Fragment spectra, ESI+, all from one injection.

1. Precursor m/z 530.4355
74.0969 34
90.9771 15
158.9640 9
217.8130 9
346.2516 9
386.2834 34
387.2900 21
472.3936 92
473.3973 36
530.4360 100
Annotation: No confident match or formula. RT 11.4 min.

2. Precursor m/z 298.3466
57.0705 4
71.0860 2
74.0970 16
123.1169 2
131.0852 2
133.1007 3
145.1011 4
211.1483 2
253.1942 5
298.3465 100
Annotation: Composition C20H44N+; not identified further. Class: Organonitrogen compounds. Confidence 0.96. RT 11.4 min.
Peak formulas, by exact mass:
- 298.3465 C20H44N+ (precursor)
- 74.0970 C4H12N+
- 71.0860 C5H11+
- 57.0705 C4H9+

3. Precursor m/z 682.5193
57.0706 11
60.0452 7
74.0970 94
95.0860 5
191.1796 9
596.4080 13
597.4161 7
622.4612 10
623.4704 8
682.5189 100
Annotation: No annotation. RT 11.4 min.

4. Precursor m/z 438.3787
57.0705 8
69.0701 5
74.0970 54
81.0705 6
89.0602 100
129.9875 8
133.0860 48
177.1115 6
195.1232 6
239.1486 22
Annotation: Composition C23H52NO6+; not identified further. Confidence 0.97. RT 11.3 min.
Peak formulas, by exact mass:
- 239.1486 C10H23O6+
- 195.1232 C8H19O5+
- 81.0705 C6H9+
- 69.0701 C5H9+
- 57.0705 C4H9+

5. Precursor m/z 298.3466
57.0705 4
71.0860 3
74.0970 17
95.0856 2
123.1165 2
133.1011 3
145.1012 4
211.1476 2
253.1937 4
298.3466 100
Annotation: Composition C20H44N+; not identified further. Confidence 0.96. RT 11.3 min.
Peak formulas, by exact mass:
- 298.3466 C20H44N+ (precursor)
- 74.0970 C4H12N+
- 71.0860 C5H11+
- 57.0705 C4H9+

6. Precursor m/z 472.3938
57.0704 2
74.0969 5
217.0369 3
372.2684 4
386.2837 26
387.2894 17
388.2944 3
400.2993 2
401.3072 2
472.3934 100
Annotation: No confident match or formula. RT 11.4 min.

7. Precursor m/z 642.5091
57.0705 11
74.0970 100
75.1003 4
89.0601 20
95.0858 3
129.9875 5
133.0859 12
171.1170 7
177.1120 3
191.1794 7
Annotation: Composition C40H68NO5+; not identified further. Confidence 0.97. RT 11.3 min.
Peak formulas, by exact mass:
- 191.1794 C14H23+
- 57.0705 C4H9+

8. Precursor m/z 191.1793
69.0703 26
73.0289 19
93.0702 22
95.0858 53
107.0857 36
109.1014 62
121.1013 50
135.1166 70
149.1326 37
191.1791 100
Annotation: Composition C14H23+; not identified further. May be an in-source fragment. Confidence 1.00. RT 11.3 min.
Peak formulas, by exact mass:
- 191.1791 C14H23+ (precursor)
- 149.1326 C11H17+ loss of C3H6
- 109.1014 C8H13+ loss of C6H10
- 107.0857 C8H11+ loss of C6H12
- 95.0858 C7H11+ loss of C7H12
- 93.0702 C7H9+ loss of C7H14
- 69.0703 C5H9+

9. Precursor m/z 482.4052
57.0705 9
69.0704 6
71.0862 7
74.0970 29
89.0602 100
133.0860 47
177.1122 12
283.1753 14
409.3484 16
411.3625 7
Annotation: Composition C25H56NO7+; not identified further. Class: Organooxygen compounds. Confidence 0.95. RT 11.4 min.
Peak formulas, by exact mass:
- 283.1753 C12H27O7+
- 71.0862 C5H11+
- 69.0704 C5H9+
- 57.0705 C4H9+

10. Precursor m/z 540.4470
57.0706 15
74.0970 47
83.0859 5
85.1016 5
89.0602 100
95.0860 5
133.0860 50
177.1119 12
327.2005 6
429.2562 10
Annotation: Composition C28H62NO8+; not identified further. Confidence 0.94. RT 11.3 min.
Peak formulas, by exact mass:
- 95.0860 C7H11+
- 85.1016 C6H13+
- 83.0859 C6H11+
- 57.0706 C4H9+

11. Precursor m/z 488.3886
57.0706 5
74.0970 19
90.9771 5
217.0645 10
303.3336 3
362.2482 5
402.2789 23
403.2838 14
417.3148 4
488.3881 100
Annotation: No annotation. RT 11.4 min.

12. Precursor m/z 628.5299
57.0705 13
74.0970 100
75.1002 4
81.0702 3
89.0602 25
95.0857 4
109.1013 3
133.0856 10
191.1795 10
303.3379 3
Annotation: Composition C40H70NO4+; not identified further. Confidence 1.00. RT 11.4 min.
Peak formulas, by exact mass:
- 191.1795 C14H23+
- 95.0857 C7H11+
- 57.0705 C4H9+

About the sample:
Source given for the study: environmental samples
Acquired on: Q Exactive HF
Preparation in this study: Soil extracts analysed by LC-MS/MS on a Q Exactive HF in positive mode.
Material: forest soil
Method: positive mode LC-MS/MS, Q Exactive HF
Setting: forest
Title: Tuebingen Forest Soil Meta-Metabolome
